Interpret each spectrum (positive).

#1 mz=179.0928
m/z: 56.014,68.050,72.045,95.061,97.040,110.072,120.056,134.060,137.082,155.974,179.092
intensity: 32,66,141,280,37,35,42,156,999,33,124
ann: -,C4H6N+,C3H6NO+,C5H7N2+ (loss of C3H4N2O),-,-,C6H6N3+ (loss of C2H5NO),-,C6H9N4+ (loss of C2H2O),-,C8H11N4O+ (precursor)
Assignment: Ion formula C8H11N4O+; adduct and structure open. (p = 1.00). tR 14.1 min.

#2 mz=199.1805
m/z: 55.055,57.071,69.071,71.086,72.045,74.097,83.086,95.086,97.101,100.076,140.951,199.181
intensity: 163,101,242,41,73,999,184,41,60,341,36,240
ann: C4H7+,C4H9+,C5H9+,C5H11+,C3H6NO+,C4H12N+,C6H11+,C7H11+,C7H13+,C5H10NO+ (loss of C6H13N),-,C11H23N2O+ (precursor)
Assignment: Ion formula C11H23N2O+; adduct and structure open. Possibly formed in the source. (p = 1.00). tR 14.1 min.

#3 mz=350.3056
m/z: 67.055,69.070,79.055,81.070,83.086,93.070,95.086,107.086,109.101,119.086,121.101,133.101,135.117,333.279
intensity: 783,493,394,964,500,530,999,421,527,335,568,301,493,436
ann: C5H7+,C5H9+,C6H7+,C6H9+,C6H11+,C7H9+,C7H11+,C8H11+,C8H13+,C9H11+,C9H13+,C10H13+,C10H15+,C22H37O2+ (loss of NH3)
Assignment: Ion formula C22H40NO2+; adduct and structure open. (p = 1.00). tR 14.3 min.

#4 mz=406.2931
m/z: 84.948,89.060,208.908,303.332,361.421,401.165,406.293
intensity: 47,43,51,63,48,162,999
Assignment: No confident match or formula. tR 14.3 min.

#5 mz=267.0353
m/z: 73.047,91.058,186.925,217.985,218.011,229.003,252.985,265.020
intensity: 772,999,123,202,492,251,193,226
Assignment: Unassigned. tR 14.5 min.

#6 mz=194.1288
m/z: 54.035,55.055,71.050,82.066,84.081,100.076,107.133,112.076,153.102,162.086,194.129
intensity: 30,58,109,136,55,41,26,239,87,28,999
ann: C3H4N+,C4H7+,C4H7O+,C5H8N+,C5H10N+,C5H10NO+ (loss of C5H6N2),-,C6H10NO+ (loss of C4H6N2),C8H13N2O+ (loss of C2H3N),-,C10H16N3O+ (precursor)
Assignment: Ion formula C10H16N3O+; adduct and structure open. (p = 0.99). tR 14.5 min.

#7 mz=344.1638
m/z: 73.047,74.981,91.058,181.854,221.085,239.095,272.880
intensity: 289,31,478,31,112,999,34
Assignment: Unassigned. tR 14.6 min.

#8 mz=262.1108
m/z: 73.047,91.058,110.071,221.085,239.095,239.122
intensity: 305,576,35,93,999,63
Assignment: Not annotated. tR 14.6 min.

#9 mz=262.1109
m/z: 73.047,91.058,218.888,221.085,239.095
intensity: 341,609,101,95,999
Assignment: Unassigned. tR 14.6 min.

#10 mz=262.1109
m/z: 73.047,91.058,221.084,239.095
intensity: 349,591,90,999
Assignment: Unknown. tR 14.7 min.

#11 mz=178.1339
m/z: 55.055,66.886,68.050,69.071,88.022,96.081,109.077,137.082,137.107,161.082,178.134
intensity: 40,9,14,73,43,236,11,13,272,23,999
ann: C4H7+,-,C4H6N+,C5H9+,-,C6H10N+ (loss of C4H6N2),C6H9N2+ (loss of C4H7N),-,C8H13N2+ (loss of C2H3N),-,C10H16N3+ (precursor)
Assignment: Ion formula C10H16N3+; adduct and structure open. (p = 0.99). tR 14.7 min.

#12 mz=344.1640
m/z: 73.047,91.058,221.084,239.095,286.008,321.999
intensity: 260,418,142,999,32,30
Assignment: Not annotated. tR 14.7 min.

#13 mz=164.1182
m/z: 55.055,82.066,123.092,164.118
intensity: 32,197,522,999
ann: C4H7+,C5H8N+ (loss of C4H6N2),C7H11N2+ (loss of C2H3N),C9H14N3+ (precursor)
Assignment: Ion formula C9H14N3+; adduct and structure open. (p = 1.00). tR 14.8 min.

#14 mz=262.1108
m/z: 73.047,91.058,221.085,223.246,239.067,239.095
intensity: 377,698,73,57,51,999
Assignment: Unassigned. tR 14.8 min.

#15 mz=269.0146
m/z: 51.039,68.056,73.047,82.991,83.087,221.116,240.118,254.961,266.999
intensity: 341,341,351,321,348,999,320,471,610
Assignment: Not annotated. tR 15.0 min.

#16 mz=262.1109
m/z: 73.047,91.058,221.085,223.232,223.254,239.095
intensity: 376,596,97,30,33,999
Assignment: Unknown. tR 15.0 min.

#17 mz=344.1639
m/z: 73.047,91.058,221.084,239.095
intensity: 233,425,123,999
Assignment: Unknown. tR 15.0 min.

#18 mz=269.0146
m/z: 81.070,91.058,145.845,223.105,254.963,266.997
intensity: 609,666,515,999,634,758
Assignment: Unassigned. tR 15.1 min.

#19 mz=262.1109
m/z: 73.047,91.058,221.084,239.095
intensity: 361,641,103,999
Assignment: No confident match or formula. tR 15.1 min.

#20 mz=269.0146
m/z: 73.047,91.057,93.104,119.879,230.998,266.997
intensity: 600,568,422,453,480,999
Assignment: Unknown. tR 15.2 min.

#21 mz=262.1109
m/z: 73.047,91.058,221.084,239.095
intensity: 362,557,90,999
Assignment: No annotation. tR 15.2 min.

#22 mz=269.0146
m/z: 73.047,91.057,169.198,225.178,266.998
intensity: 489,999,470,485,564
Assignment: No confident match or formula. tR 15.3 min.

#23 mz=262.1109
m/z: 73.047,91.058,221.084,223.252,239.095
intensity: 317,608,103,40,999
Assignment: No confident match or formula. tR 15.3 min.

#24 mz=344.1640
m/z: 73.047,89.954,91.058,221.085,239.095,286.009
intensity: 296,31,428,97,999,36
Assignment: No annotation. tR 15.3 min.

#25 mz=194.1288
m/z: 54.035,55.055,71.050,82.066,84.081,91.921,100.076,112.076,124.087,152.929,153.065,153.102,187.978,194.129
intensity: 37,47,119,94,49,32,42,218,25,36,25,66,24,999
ann: C3H4N+,C4H7+,C4H7O+,C5H8N+,C5H10N+,-,C5H10NO+ (loss of C5H6N2),C6H10NO+ (loss of C4H6N2),C6H10N3+ (loss of C4H6O),-,-,C8H13N2O+ (loss of C2H3N),-,C10H16N3O+ (precursor)
Assignment: Ion formula C10H16N3O+; adduct and structure open. (p = 0.99). tR 15.4 min.

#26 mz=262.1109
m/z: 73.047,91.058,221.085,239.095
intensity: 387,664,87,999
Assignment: No confident match or formula. tR 15.4 min.

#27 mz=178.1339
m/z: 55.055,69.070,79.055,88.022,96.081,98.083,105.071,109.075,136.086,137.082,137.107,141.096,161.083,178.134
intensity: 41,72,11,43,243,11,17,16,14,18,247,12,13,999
ann: C4H7+,C5H9+,C6H7+ (loss of C4H9N3),-,C6H10N+ (loss of C4H6N2),-,C8H9+ (loss of C2H7N3),C6H9N2+ (loss of C4H7N),-,-,C8H13N2+ (loss of C2H3N),-,-,C10H16N3+ (precursor)
Assignment: Ion formula C10H16N3+; adduct and structure open. (p = 0.99). tR 15.5 min.

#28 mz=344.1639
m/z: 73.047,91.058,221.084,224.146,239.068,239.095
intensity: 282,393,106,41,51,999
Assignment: No annotation. tR 15.5 min.

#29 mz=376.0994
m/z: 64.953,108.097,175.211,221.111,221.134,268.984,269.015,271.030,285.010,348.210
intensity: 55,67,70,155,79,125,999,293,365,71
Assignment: No confident match or formula. tR 15.5 min.

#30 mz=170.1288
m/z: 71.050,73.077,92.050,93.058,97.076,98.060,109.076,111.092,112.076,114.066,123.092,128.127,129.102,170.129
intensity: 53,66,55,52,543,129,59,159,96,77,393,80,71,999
ann: C4H7O+ (loss of C4H9N3),C3H9N2+ (loss of C5H7NO),C6H6N+ (loss of C2H10N2O),-,C5H9N2+ (loss of C3H7NO),C5H8NO+ (loss of C3H8N2),C6H9N2+ (loss of C2H7NO),C6H11N2+ (loss of C2H5NO),C6H10NO+ (loss of C2H6N2),C4H8N3O+ (loss of C4H8),C7H11N2+ (loss of CH5NO),-,C6H13N2O+ (loss of C2H3N),C8H16N3O+ (precursor)
Assignment: Ion formula C8H16N3O+; adduct and structure open. (p = 0.94). tR 15.5 min.

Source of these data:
Instrument: Q Exactive HF
Preparation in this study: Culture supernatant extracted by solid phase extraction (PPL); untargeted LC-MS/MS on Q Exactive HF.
Extract: solid phase extraction (PPL)
Material: culture supernatant
Data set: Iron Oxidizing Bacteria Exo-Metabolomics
